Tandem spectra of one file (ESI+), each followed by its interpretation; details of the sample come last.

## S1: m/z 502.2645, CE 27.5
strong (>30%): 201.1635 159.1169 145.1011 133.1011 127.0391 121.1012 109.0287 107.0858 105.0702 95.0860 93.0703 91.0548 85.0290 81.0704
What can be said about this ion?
Likely formula C24H36O10 ([M+NH4]+, ion C24H40NO10+). (p = 0.97).
Peaks: 81.0704 C6H9+ | 85.0290 C4H5O2+ | 91.0548 C7H7+ | 93.0703 C7H9+ | 95.0860 C7H11+ | 105.0702 C8H9+ | 107.0858 C8H11+ | 109.0287 C6H5O2+ | 121.1012 C9H13+ | 127.0391 C6H7O3+ | 133.1011 C10H13+ | 145.1011 C11H13+ | 159.1169 C12H15+ | 201.1635 C15H21+

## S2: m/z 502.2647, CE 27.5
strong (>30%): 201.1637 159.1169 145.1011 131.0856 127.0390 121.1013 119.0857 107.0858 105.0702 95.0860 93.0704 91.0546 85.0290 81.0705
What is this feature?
Likely formula C24H36O10 ([M+NH4]+, ion C24H40NO10+). (p = 0.97).
Peaks: 81.0705 C6H9+ | 85.0290 C4H5O2+ | 91.0546 C7H7+ | 93.0704 C7H9+ | 95.0860 C7H11+ | 105.0702 C8H9+ | 107.0858 C8H11+ | 119.0857 C9H11+ | 121.1013 C9H13+ | 127.0390 C6H7O3+ | 131.0856 C10H11+ | 145.1011 C11H13+ | 159.1169 C12H15+ | 201.1637 C15H21+

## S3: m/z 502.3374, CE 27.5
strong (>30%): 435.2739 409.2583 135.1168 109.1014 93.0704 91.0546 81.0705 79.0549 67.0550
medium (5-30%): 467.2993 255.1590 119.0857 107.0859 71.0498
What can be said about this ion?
Ion formula C26H48NO8+; adduct and structure open. (p = 0.91).
Peaks: 67.0550 C5H7+ | 71.0498 C4H7O+ | 79.0549 C6H7+ | 81.0705 C6H9+ | 91.0546 C7H7+ | 93.0704 C7H9+ | 107.0859 C8H11+ | 109.1014 C8H13+ | 119.0857 C9H11+ | 135.1168 C10H15+ | 255.1590 C14H23O4+ | 409.2583 C23H37O6+ (C3H11NO2 lost) | 435.2739 C25H39O6+ (CH9NO2 lost) | 467.2993 C26H43O7+ (H2O + NH3 lost)

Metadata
Species named by the depositors: Stachyurus yunnanensis
Instrument: Q Exactive
Title: Reference metabolome of Stachyurus yunnanensis, several tissues, redundant spectra removed
